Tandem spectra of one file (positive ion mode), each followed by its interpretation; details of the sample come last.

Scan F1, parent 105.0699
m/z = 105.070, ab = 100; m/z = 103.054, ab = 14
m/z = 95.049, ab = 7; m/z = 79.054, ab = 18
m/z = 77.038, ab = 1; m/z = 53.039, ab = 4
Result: Composition C8H9+; not identified further. Estimated probability 1.00. Observed at 7.8 min.

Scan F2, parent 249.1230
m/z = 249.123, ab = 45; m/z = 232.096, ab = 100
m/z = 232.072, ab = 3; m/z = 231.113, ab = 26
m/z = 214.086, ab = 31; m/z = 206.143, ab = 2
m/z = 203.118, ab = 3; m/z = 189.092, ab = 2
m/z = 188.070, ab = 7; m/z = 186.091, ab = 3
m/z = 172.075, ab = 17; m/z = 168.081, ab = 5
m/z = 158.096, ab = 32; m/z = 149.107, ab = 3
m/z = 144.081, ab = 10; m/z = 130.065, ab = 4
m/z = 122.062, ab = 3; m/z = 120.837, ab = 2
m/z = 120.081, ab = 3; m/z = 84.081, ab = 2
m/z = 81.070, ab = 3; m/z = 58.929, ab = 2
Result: Ion C13H17N2O3+, likely [M+H]+ of C13H16N2O3; structure open. Estimated probability 0.79. Observed at 8.2 min.
Candidates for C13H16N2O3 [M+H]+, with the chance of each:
2-amino-3-[2-(2-hydroxyethyl)-1H-indol-3-yl]propanoic acid, NC(Cc1c(CCO)[nH]c2ccccc12)C(=O)O 0.19
NC(CC12OCCC1Nc1ccccc12)C(=O)O 0.03
NC(CC12CCOC1Nc1ccccc12)C(=O)O 0.03
something else 0.75

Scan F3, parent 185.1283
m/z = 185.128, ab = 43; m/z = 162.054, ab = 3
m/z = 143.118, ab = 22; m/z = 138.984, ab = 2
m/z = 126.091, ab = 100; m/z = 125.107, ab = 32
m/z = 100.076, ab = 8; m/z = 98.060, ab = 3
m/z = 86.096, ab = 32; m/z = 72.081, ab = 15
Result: Composition C9H17N2O2+; not identified further. Estimated probability 1.00. Observed at 7.8 min.

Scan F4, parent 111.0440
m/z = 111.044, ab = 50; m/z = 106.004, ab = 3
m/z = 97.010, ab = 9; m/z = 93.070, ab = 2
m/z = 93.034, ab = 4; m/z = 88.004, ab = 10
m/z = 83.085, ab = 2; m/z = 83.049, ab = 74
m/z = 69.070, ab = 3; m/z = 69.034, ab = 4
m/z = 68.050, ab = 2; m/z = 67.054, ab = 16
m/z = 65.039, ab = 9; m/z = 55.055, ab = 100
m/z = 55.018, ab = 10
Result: Ion C6H7O2+, likely [M+H]+ of C6H6O2; structure open. Estimated probability 0.91. Observed at 7.9 min.
Candidates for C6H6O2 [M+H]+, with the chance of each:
2-Furanacetaldehyde, O=CCc1ccco1 0.22
Hydroquinone, Oc1ccc(O)cc1 0.05
Resorcinol, Oc1cccc(O)c1 0.04
2-(furan-3-yl)acetaldehyde, O=CCc1ccoc1 0.03
something else 0.66

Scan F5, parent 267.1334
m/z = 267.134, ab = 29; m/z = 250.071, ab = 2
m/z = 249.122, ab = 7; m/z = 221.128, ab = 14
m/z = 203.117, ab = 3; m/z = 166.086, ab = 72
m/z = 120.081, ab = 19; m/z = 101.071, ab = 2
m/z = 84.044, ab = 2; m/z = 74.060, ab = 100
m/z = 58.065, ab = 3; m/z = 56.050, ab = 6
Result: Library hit: H-Thr-Phe-OH; C13H18N2O4; [M+H]+; CC(O)C(N)C(=O)NC(Cc1ccccc1)C(=O)O. Isomers are not excluded. Observed at 8.1 min.

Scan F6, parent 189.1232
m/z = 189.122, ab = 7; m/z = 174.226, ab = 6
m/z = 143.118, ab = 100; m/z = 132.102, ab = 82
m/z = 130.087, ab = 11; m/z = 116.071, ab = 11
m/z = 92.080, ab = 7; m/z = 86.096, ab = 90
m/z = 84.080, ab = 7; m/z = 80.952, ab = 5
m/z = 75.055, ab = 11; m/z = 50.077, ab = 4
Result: Composition C8H17N2O3+; not identified further. Likely class: Carboxylic acids and derivatives. Estimated probability 1.00. Observed at 7.7 min.

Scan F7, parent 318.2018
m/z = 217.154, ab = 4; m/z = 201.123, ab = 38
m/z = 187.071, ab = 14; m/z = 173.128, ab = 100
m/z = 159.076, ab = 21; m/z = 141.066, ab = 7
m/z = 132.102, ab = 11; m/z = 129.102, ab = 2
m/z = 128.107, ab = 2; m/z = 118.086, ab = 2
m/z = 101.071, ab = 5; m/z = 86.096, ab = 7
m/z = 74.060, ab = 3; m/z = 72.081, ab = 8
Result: Ion C14H28N3O5+, likely [M+H]+ of C14H27N3O5; structure open. Likely class: Polypeptides. Estimated probability 0.98. Observed at 7.9 min.
Candidates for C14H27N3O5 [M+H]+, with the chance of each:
Thr-Val-Val, CC(C)C(NC(=O)C(NC(=O)C(N)C(C)O)C(C)C)C(=O)O 0.16
Ser-Leu-Val, CC(C)CC(NC(=O)C(N)CO)C(=O)NC(C(=O)O)C(C)C 0.03
something else 0.81

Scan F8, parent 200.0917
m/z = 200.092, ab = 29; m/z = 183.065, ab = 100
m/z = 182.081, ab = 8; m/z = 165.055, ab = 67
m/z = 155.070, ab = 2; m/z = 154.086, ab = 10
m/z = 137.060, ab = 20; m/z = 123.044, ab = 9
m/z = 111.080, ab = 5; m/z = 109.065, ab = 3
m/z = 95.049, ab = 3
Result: Composition C9H14NO4+; not identified further. Estimated probability 0.99. Observed at 7.8 min.

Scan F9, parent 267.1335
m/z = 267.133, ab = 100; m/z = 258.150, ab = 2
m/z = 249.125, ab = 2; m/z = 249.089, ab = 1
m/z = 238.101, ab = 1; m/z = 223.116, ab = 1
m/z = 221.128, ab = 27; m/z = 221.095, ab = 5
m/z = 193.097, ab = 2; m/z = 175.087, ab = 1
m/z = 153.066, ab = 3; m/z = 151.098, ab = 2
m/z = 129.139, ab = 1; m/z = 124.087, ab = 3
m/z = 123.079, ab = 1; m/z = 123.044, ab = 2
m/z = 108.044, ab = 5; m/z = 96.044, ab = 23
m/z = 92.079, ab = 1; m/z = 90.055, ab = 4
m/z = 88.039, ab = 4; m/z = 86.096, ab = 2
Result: Composition C13H19N2O4+; not identified further. Estimated probability 0.99. Observed at 7.7 min.

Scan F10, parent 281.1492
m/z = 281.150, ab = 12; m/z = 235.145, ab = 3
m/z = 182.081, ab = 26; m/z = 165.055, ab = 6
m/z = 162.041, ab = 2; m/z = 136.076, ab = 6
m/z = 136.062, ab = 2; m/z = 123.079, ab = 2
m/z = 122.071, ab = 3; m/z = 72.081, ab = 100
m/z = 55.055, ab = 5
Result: Level 2: Val-Tyr | C14H20N2O4 | [M+H]+ | CC(C)C(N)C(=O)NC(Cc1ccc(O)cc1)C(=O)O. Observed at 8.1 min.

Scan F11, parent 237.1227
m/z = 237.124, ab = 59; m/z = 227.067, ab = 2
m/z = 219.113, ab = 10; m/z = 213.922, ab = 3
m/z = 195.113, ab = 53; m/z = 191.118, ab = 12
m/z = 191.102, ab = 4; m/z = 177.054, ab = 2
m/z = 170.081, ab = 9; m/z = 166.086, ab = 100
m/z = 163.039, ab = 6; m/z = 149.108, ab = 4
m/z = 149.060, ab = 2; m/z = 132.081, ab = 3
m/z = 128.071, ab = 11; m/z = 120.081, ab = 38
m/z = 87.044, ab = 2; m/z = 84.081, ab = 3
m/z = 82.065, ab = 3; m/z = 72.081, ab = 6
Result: Ion C12H17N2O3+, likely [M+H]+ of C12H16N2O3; structure open. Estimated probability 0.93. Observed at 8.1 min.

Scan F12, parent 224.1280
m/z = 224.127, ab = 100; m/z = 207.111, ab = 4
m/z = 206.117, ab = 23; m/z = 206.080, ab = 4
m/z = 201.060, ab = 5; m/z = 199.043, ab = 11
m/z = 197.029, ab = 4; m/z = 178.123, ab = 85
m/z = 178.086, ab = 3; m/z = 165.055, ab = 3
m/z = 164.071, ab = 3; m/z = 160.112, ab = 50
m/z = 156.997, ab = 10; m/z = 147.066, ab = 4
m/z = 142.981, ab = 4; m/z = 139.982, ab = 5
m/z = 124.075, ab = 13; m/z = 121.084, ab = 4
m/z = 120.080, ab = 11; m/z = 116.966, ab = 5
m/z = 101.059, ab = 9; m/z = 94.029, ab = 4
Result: Composition C12H18NO3+; not identified further. Estimated probability 1.00. Observed at 7.9 min.

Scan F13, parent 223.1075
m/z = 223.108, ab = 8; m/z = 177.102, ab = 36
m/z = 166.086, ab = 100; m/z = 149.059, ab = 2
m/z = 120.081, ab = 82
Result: [M+H]+ of C11H14N2O3: Glycyl-phenylalanine, NCC(=O)NC(Cc1ccccc1)C(=O)O, or an isomer much like it. Estimated probability 0.93. Observed at 8.0 min.
Candidates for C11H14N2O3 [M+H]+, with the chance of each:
Glycyl-phenylalanine, NCC(=O)NC(Cc1ccccc1)C(=O)O 0.93
something else 0.07

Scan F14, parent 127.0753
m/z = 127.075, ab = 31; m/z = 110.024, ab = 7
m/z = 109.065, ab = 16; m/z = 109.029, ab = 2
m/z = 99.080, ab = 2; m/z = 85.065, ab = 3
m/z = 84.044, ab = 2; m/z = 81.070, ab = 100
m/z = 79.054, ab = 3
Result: Composition C7H11O2+; not identified further. Estimated probability 1.00. Observed at 8.2 min.

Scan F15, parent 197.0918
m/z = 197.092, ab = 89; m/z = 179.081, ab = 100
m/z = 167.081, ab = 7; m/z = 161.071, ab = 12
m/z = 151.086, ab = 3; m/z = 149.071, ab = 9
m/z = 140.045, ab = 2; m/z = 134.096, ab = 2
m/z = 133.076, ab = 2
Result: Composition C9H13N2O3+; not identified further. Estimated probability 1.00. Observed at 7.9 min.

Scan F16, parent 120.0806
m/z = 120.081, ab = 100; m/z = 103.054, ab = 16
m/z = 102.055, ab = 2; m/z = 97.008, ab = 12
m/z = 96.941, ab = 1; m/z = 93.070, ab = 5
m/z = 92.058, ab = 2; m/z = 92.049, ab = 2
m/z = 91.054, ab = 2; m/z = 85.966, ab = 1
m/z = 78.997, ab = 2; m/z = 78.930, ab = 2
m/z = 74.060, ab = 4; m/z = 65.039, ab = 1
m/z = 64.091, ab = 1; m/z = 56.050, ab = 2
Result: Composition C8H10N+; not identified further. Possibly formed in the source. Estimated probability 1.00. Observed at 7.9 min.

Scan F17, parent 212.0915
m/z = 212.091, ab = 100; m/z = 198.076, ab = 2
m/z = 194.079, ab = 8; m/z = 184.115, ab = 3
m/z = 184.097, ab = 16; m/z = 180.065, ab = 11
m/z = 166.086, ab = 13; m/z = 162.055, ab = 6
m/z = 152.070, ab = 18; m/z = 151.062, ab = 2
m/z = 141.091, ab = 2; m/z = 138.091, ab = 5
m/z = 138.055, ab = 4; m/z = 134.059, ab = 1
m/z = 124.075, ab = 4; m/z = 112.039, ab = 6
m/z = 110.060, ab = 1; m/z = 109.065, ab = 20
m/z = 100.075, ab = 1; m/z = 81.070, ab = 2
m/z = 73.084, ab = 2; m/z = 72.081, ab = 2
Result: Composition C10H14NO4+; not identified further. Estimated probability 0.97. Observed at 7.9 min.

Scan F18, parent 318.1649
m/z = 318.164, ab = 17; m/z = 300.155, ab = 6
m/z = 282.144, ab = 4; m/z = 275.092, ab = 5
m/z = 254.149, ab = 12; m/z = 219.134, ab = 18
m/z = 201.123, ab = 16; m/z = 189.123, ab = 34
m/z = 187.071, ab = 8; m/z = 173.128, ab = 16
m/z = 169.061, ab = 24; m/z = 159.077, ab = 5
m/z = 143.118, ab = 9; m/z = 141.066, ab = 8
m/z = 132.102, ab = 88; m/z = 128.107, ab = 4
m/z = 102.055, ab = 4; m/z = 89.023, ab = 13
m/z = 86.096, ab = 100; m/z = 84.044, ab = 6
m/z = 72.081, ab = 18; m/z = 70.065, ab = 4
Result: Ion C13H24N3O6+, likely [M+H]+ of C13H23N3O6; structure open. Estimated probability 0.96. Observed at 8.2 min.
Candidates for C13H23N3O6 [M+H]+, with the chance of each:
Glu-Gly-Leu, CC(C)CC(NC(=O)CNC(=O)C(N)CCC(=O)O)C(=O)O 0.16
Glu-Gly-Ile, CCC(C)C(NC(=O)CNC(=O)C(N)CCC(=O)O)C(=O)O 0.08
something else 0.76

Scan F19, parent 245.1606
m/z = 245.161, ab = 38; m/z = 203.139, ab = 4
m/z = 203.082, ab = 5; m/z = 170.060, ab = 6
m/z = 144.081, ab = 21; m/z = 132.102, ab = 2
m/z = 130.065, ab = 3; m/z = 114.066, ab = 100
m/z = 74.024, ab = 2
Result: Formula C10H20N4O3 ([M+H]+), rings plus double bonds: 3. No structure assigned. Observed at 8.2 min.

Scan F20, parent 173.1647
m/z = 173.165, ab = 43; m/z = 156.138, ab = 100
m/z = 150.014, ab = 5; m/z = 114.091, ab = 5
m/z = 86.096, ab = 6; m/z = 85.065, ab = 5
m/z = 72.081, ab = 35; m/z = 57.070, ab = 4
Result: Ion C9H21N2O+, likely [M+H]+ of C9H20N2O; structure open. Likely class: Carboximidic acids and derivatives. Estimated probability 0.99. Observed at 7.7 min.

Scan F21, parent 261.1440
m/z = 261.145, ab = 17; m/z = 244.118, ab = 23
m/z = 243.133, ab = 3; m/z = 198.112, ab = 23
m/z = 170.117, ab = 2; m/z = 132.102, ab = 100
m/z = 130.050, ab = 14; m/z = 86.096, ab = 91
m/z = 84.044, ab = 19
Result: Composition C11H21N2O5+; not identified further. Possibly formed in the source. Estimated probability 1.00. Observed at 8.1 min.

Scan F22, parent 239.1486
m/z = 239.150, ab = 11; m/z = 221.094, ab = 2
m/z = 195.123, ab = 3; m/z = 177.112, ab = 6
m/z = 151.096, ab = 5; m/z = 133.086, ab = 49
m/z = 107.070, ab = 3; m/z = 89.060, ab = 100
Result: Composition C10H23O6+; not identified further. Likely class: Organooxygen compounds. Possibly formed in the source. Estimated probability 1.00. Observed at 8.0 min.

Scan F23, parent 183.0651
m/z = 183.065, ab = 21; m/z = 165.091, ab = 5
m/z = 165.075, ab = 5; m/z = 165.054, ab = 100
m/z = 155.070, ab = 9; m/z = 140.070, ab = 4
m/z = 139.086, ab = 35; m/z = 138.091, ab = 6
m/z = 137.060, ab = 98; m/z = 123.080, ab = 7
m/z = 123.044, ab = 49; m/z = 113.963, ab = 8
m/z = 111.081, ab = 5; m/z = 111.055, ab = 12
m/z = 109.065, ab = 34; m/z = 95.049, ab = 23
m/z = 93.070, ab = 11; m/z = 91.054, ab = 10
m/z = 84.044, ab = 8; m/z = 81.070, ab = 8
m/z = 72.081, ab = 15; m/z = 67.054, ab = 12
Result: Composition C9H11O4+; not identified further. Estimated probability 1.00. Observed at 7.8 min.

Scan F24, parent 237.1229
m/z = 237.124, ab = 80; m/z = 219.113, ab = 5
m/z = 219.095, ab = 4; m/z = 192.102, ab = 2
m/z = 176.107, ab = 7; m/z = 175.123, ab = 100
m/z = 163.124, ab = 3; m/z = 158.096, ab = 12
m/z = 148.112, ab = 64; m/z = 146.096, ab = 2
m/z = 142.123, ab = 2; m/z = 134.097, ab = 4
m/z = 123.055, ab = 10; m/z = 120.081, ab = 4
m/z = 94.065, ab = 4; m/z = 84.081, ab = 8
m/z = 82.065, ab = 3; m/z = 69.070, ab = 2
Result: Composition C12H17N2O3+; not identified further. Estimated probability 1.00. Observed at 7.7 min.

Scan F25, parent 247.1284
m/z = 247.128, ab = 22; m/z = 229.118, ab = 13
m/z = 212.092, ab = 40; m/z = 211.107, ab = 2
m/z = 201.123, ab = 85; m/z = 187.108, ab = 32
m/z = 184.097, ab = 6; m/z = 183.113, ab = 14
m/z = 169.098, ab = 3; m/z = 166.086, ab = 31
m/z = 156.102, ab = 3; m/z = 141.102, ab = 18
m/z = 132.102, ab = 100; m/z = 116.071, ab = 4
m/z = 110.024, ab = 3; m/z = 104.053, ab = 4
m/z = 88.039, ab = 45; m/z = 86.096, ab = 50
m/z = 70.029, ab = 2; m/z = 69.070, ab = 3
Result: Tentative: aspartylleucine (C10H18N2O5, [M+H]+), CC(C)CC(NC(=O)C(N)CC(=O)O)C(=O)O, or a close isomer. Observed at 7.7 min.

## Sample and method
Source: Homo sapiens
This injection: treatment: omnivore diet; material: stool; method: LC-MS/MS positive, data-dependent MS2 setting IE0; extract: wet
Dataset: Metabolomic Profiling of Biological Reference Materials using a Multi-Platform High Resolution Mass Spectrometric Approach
